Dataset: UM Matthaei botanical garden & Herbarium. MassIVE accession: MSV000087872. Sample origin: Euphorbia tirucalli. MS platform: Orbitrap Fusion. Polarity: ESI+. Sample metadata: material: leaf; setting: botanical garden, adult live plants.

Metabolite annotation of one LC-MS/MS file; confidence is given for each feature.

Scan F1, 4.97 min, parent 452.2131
- large (over 50%): 85.0289 [C4H5O2+]	97.0288 [C5H5O2+]	123.0806 [C8H11O+]	133.0496 [C5H9O4+]	141.0910 [C8H13O2+]	145.0495 [C6H9O4+]
- medium (10 to 50%): 57.0343 [C3H5O+]	69.0342 [C4H5O+]	73.0291 [C3H5O2+]	95.0860 [C7H11+]	115.0392 [C5H7O3+]	127.0390	163.0600 [C6H11O5+]	255.1226 [C13H19O5+]
- small (up to 10%): 61.0292 [C2H5O2+]	223.0594	241.0708 [C11H13O6+]	259.0811 [C11H15O7+]
Annotation: Likely formula C19H30O11 ([M+NH4]+, ion C19H34NO11+). Class: Organooxygen compounds.

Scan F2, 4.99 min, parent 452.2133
- large (over 50%): 85.0289 [C4H5O2+]	95.0860 [C7H11+]	123.0806 [C8H11O+]	133.0496 [C5H9O4+]	141.0910 [C8H13O2+]
- medium (10 to 50%): 69.0342 [C4H5O+]	73.0290 [C3H5O2+]	97.0288 [C5H5O2+]	115.0392 [C5H7O3+]	127.0391	145.0495 [C6H9O4+]
- small (up to 10%): 57.0343 [C3H5O+]	61.0292 [C2H5O2+]	163.0600 [C6H11O5+]	223.0598 [C11H11O5+]	241.0705 [C11H13O6+]	255.1226 [C13H19O5+]	259.0811 [C11H15O7+]
Annotation: Likely formula C19H30O11 ([M+NH4]+, ion C19H34NO11+). Class: Organooxygen compounds.

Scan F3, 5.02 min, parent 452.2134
- large (over 50%): 85.0290 [C4H5O2+]	95.0859 [C7H11+]	123.0806 [C8H11O+]	133.0496 [C5H9O4+]	141.0910 [C8H13O2+]
- medium (10 to 50%): 57.0343 [C3H5O+]	69.0341 [C4H5O+]	73.0291 [C3H5O2+]	97.0288 [C5H5O2+]	115.0392 [C5H7O3+]	127.0390	145.0495 [C6H9O4+]
- small (up to 10%): 55.0187	61.0292 [C2H5O2+]	163.0600 [C6H11O5+]	241.0709 [C11H13O6+]	255.1231 [C13H19O5+]	285.1325
Annotation: Likely formula C19H30O11 ([M+NH4]+, ion C19H34NO11+). Class: Organooxygen compounds.

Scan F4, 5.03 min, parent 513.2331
- large (over 50%): 161.0960 [C11H13O+]	217.1586 [C15H21O+]
- medium (10 to 50%): 109.1014 [C8H13+]	121.0650 [C8H9O+]	135.0804 [C9H11O+]	175.1119 [C12H15O+]	189.1638 [C14H21+]	235.1690 [C15H23O2+]
- small (up to 10%): 133.1013 [C10H13+]	147.0803 [C10H11O+]	189.1274 [C13H17O+]	199.1479
Annotation: The ion is C25H37O11+.

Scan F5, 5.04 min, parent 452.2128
- large (over 50%): 141.0910 [C8H13O2+]
- medium (10 to 50%): 73.0290 [C3H5O2+]	85.0289 [C4H5O2+]	95.0860 [C7H11+]	97.0288 [C5H5O2+]	115.0392 [C5H7O3+]	123.0806 [C8H11O+]	127.0391	133.0495 [C5H9O4+]	145.0494 [C6H9O4+]
- small (up to 10%): 57.0342 [C3H5O+]	69.0341 [C4H5O+]	163.0607 [C6H11O5+]	241.0709 [C11H13O6+]	255.1231 [C13H19O5+]	259.0820 [C11H15O7+]	285.1344
Annotation: Likely formula C19H30O11 ([M+NH4]+, ion C19H34NO11+). Class: Organooxygen compounds.

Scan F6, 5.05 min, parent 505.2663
- large (over 50%): 72.0814 [C4H10N+]	248.1279 [C14H18NO3+]
- medium (10 to 50%): 84.0813 [C5H10N+]	182.0807	211.1440 [C11H19N2O2+]	225.1231 [C11H17N2O3+]	231.1013 [C14H15O3+]	265.1544 [C14H21N2O3+]	281.1493 [C14H21N2O4+]	293.1495 [C15H21N2O4+]	296.1970 [C15H26N3O3+]	324.1918 [C16H26N3O4+]	347.1963 [C19H27N2O4+]	392.2178 [C20H30N3O5+]	406.1964 [C20H28N3O6+ (loss of C5H9NO)]	505.2661 [precursor]
- small (up to 10%): 114.0552 [C5H8NO2+]	375.1911 [C20H27N2O5+]
Annotation: Likely formula C25H36N4O7 ([M+H]+, ion C25H37N4O7+).
Ranked candidates for C25H36N4O7 [M+H]+: CC(=O)NC(C)C(=O)NC1C(=O)NC(C(C)C)C(=O)NC(C(=O)O)Cc2ccc(cc2)OC1C(C)C (in silico): 0.15; not listed: 0.85

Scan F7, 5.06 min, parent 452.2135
- large (over 50%): 141.0909 [C8H13O2+]
- medium (10 to 50%): 57.0343 [C3H5O+]	73.0290 [C3H5O2+]	85.0289 [C4H5O2+]	95.0859 [C7H11+]	97.0288 [C5H5O2+]	115.0392 [C5H7O3+]	123.0806 [C8H11O+]	127.0390	133.0495 [C5H9O4+]	145.0495 [C6H9O4+]
- small (up to 10%): 61.0291 [C2H5O2+]	69.0342 [C4H5O+]	144.0655	163.0601 [C6H11O5+]	223.0602	241.0703 [C11H13O6+]	255.1223 [C13H19O5+]
Annotation: Likely formula C19H30O11 ([M+NH4]+, ion C19H34NO11+). Class: Organooxygen compounds.

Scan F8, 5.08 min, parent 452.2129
- large (over 50%): 73.0290 [C3H5O2+]	95.0860 [C7H11+]	115.0392 [C5H7O3+]	123.0806 [C8H11O+]	141.0910 [C8H13O2+]
- medium (10 to 50%): 57.0342 [C3H5O+]	69.0341 [C4H5O+]	85.0290 [C4H5O2+]	97.0288 [C5H5O2+]	127.0390	133.0496 [C5H9O4+]	145.0494 [C6H9O4+]	255.1233 [C13H19O5+]
- small (up to 10%): 61.0292 [C2H5O2+]	144.0651	162.0759 [C6H12NO4+]	163.0605 [C6H11O5+]	241.0704 [C11H13O6+]
Annotation: Likely formula C19H30O11 ([M+NH4]+, ion C19H34NO11+). Class: Organooxygen compounds.

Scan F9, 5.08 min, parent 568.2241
- large (over 50%): 115.0392 [C5H7O3+]	249.0603 [C9H13O8+]
- medium (10 to 50%): 85.0289 [C4H5O2+]	89.0238 [C3H5O3+]	97.0288 [C5H5O2+]	135.0289 [C4H7O5+]	203.0550 [C8H11O6+]	231.0497 [C9H11O7+]
- small (up to 10%): 69.0342 [C4H5O+]	123.0807 [C8H11O+]	133.0497 [C5H9O4+]	173.0444 [C7H9O5+]
Annotation: Likely formula C23H34O15 ([M+NH4]+, ion C23H38NO15+).

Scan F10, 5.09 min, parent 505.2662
- large (over 50%): 72.0815 [C4H10N+]	248.1275
- medium (10 to 50%): 114.0552 [C5H8NO2+]	182.0810 [C9H12NO3+]	211.1442 [C11H19N2O2+]	225.1233 [C11H17N2O3+]	231.1012	265.1542 [C14H21N2O3+]	281.1493 [C14H21N2O4+]	293.1489	296.1968 [C15H26N3O3+]	324.1924 [C16H26N3O4+]	347.1952	364.2226 [C19H30N3O4+]	375.1906 [C20H27N2O5+]	392.2179 [C20H30N3O5+]	505.2701 [precursor]
- small (up to 10%): 84.0812 [C5H10N+]
Annotation: Likely formula C25H36N4O7 ([M+H]+, ion C25H37N4O7+).
Ranked candidates for C25H36N4O7 [M+H]+: CC(=O)NC(C)C(=O)NC1C(=O)NC(C(C)C)C(=O)NC(C(=O)O)Cc2ccc(cc2)OC1C(C)C (in silico): 0.15; not listed: 0.85

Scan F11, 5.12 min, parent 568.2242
- large (over 50%): 85.0290 [C4H5O2+]	115.0393 [C5H7O3+]	249.0602 [C9H13O8+]
- medium (10 to 50%): 89.0240 [C3H5O3+]	97.0288 [C5H5O2+]	231.0502 [C9H11O7+]	307.2640
- small (up to 10%): 69.0341 [C4H5O+]	133.0496 [C5H9O4+]	135.0289 [C4H7O5+]	149.1326 [C11H17+]	202.8627	203.0551 [C8H11O6+]	242.0996	254.2311	289.2523	307.1822	359.4382
Annotation: Likely formula C23H34O15 ([M+NH4]+, ion C23H38NO15+).

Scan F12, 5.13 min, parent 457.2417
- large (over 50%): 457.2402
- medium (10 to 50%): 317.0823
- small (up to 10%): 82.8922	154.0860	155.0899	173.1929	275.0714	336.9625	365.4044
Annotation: Unknown.

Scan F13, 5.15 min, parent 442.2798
- large (over 50%): 235.1691 [C15H23O2+]
- medium (10 to 50%): 217.1590 [C15H21O+]
- small (up to 10%): 135.0803 [C9H11O+]	161.0963 [C11H13O+]
Annotation: The ion is C23H40NO7+.

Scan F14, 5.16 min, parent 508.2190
- large (over 50%): 268.0812 [C12H14NO6+]
- medium (10 to 50%): 106.0289 [C6H4NO+]	124.0394 [C6H6NO2+]	250.0714 [C12H12NO5+]	508.2208 [precursor]
- small (up to 10%): 75.0610	85.0291 [C4H5O2+]	109.0284 [C6H5O2+]	112.0440	127.0389	154.1745	223.1317	286.0917 [C12H16NO7+]
Annotation: The ion is C25H34NO10+.

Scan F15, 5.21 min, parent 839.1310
- large (over 50%): 277.0341 [C13H9O7+]	303.0134
- medium (10 to 50%): 81.0340 [C5H5O+]	109.0288 [C6H5O2+]	235.0238 [C11H7O6+]	319.0082	393.0813 [C18H17O10+]
- small (up to 10%): 69.0342 [C4H5O+]	127.0393	219.0284 [C11H7O5+]	263.0176	273.0030	275.0184 [C13H7O7+]	276.0274	291.0125	375.0712 [C18H15O9+]	519.1091 [C31H19O8+]	839.1251 [precursor]
Annotation: The ion is C38H31O22+. Class: Tannins.

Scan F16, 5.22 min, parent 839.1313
- large (over 50%): 277.0343 [C13H9O7+]	303.0134
- medium (10 to 50%): 69.0342 [C4H5O+]	81.0341 [C5H5O+]	109.0286 [C6H5O2+]	219.0284 [C11H7O5+]	235.0236 [C11H7O6+]	319.0083	393.0806
- small (up to 10%): 127.0393	245.0079	247.0233 [C12H7O6+]	263.0188 [C12H7O7+]	273.0031	275.0176	291.0128	375.0714 [C18H15O9+]	519.1133 [C24H23O13+]
Annotation: The ion is C38H31O22+. Class: Tannins.

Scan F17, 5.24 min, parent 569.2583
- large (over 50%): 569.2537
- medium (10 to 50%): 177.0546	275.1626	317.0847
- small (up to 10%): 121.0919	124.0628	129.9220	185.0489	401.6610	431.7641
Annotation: Unknown.

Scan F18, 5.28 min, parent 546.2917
- large (over 50%): 175.1117 [C12H15O+]	217.1587 [C15H21O+]
- medium (10 to 50%): 85.0289 [C4H5O2+]	97.0288 [C5H5O2+]	127.0390	133.0495 [C5H9O4+]	145.0495 [C6H9O4+]	161.0961 [C11H13O+]	235.1692 [C15H23O2+]
- small (up to 10%): 69.0342 [C4H5O+]	73.0291 [C3H5O2+]	109.0286 [C6H5O2+]	115.0392 [C5H7O3+]	150.0762 [C5H12NO4+]	199.0603	199.1475	271.0807 [C12H15O7+]
Annotation: Likely formula C26H40O11 ([M+NH4]+, ion C26H44NO11+). Class: Prenol lipids.

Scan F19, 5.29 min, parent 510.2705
- large (over 50%): 267.1740 [C19H23O+]	313.1797 [C20H25O3+]
- medium (10 to 50%): 83.0859 [C6H11+]	225.1280 [C16H17O+]	227.1427 [C16H19O+]	295.1685
- small (up to 10%): 121.1016 [C9H13+]	195.1171 [C15H15+]	209.1335 [C16H17+]	211.1119 [C15H15O+]	241.1227 [C16H17O2+]	249.1640 [C19H21+]	251.1798 [C19H23+]	253.1241 [C17H17O2+]	271.1329 [C17H19O3+]	285.1849 [C19H25O2+]	313.2148	492.3038
Annotation: Likely formula C26H36O9 ([M+NH4]+, ion C26H40NO9+).

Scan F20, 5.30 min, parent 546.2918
- large (over 50%): 217.1588 [C15H21O+]
- medium (10 to 50%): 127.0389	145.0496 [C6H9O4+]	161.0962 [C11H13O+]	175.1116 [C12H15O+]	235.1693 [C15H23O2+]
- small (up to 10%): 85.0287 [C4H5O2+]	97.0286 [C5H5O2+]	109.0284 [C6H5O2+]	133.0496 [C5H9O4+]	150.0752	289.0910	433.8994	495.9156
Annotation: Likely formula C26H40O11 ([M+NH4]+, ion C26H44NO11+). Class: Prenol lipids.

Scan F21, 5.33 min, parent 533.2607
- large (over 50%): 85.0289 [C4H5O2+]	145.0495 [C6H9O4+]	191.1430 [C13H19O+]
- medium (10 to 50%): 97.0288 [C5H5O2+]	127.0391	135.0806 [C9H11O+]	165.1274 [C11H17O+]	193.1585 [C13H21O+]	209.1536 [C13H21O2+]	533.2593 [precursor]
- small (up to 10%): 69.0341 [C4H5O+]	91.0394 [C3H7O3+]	99.0445 [C5H7O2+]	109.0287 [C6H5O2+]	123.0806 [C8H11O+]	163.0601 [C6H11O5+]	175.1480 [C13H19+]	371.2065 [C19H31O7+]
Annotation: The ion is C25H41O12+.

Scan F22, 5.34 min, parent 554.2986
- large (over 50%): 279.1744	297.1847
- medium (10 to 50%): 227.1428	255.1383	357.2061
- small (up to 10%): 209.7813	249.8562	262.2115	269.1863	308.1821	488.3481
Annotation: No confident match or formula.

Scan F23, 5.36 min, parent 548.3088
- large (over 50%): 201.1636 [C15H21+]
- medium (10 to 50%): 145.1011 [C11H13+]	219.1741 [C15H23O+]
- small (up to 10%): 73.0289	85.0290 [C4H5O2+]	95.0860 [C7H11+]	97.0288	109.1013 [C8H13+]	119.0857	127.0391	131.0855	133.0499 [C5H9O4+]	145.0496	159.1168 [C12H15+]	161.1325 [C12H17+]	203.1792 [C15H23+]	296.1118
Annotation: Likely formula C26H42O11 ([M+NH4]+, ion C26H46NO11+). Class: Prenol lipids.

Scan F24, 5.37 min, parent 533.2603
- large (over 50%): 191.1429 [C13H19O+]
- medium (10 to 50%): 85.0289 [C4H5O2+]	97.0287 [C5H5O2+]	127.0390	135.0804 [C9H11O+]	145.0495 [C6H9O4+]	165.1272 [C11H17O+]	193.1583 [C13H21O+]	209.1535 [C13H21O2+]	533.2578 [precursor]
- small (up to 10%): 69.0342 [C4H5O+]	91.0395	99.0444	123.0806	163.0599 [C6H11O5+]	171.0652	175.1481	371.2057 [C19H31O7+]
Annotation: The ion is C25H41O12+.

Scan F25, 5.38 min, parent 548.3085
- large (over 50%): 201.1637 [C15H21+]
- medium (10 to 50%): 219.1748 [C15H23O+]
- small (up to 10%): 65.9918	85.0286 [C4H5O2+]	97.0289 [C5H5O2+]	127.0388	133.0496 [C5H9O4+]	144.0509	145.1012 [C11H13+]	159.1163 [C12H15+]	161.1320 [C12H17+]	181.1336	181.9928 [C3H4NO8+]	191.1803 [C14H23+]	203.1798 [C15H23+]	333.2023	410.7429
Annotation: Likely formula C26H42O11 ([M+NH4]+, ion C26H46NO11+). Class: Prenol lipids.

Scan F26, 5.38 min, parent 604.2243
- large (over 50%): 153.0182 [C7H5O4+]	285.0603 [C12H13O8+]
- medium (10 to 50%): 97.0287 [C5H5O2+]	115.0392 [C5H7O3+]	171.0290 [C7H7O5+]
- small (up to 10%): 69.0342 [C4H5O+]	336.9861
Annotation: Ion formula probably C26H38NO15+. Another ion of the same compound would help confirm this.

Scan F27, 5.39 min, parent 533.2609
- large (over 50%): 85.0290 [C4H5O2+]	191.1426 [C13H19O+]
- medium (10 to 50%): 97.0288 [C5H5O2+]	127.0394	145.0496 [C6H9O4+]	165.1272 [C11H17O+]	203.1801 [C15H23+]	209.1536 [C13H21O2+]	221.1906 [C15H25O+]
- small (up to 10%): 129.8817	135.0808 [C9H11O+]	146.1313	175.1136	175.1480 [C13H19+]	193.1595 [C13H21O+]
Annotation: The ion is C25H41O12+.

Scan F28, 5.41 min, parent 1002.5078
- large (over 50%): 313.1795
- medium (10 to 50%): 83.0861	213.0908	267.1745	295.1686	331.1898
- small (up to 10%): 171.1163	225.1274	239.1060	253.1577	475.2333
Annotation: Unassigned.

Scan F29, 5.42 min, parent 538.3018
- large (over 50%): 313.1798 [C20H25O3+]
- medium (10 to 50%): 83.0861 [C6H11+]	213.0909 [C14H13O2+]	239.1072 [C16H15O2+]	267.1744 [C19H23O+]	295.1690 [C20H23O2+]	331.1883
- small (up to 10%): 111.0807	124.0393	163.0755 [C10H11O2+]	171.1167 [C13H15+]	185.0960	211.1117 [C15H15O+]	225.1278 [C16H17O+]	243.1376	253.1587 [C18H21O+]	255.1381 [C17H19O2+]	277.1592 [C20H21O+]
Annotation: Likely formula C28H40O9 ([M+NH4]+, ion C28H44NO9+). Class: Prenol lipids.
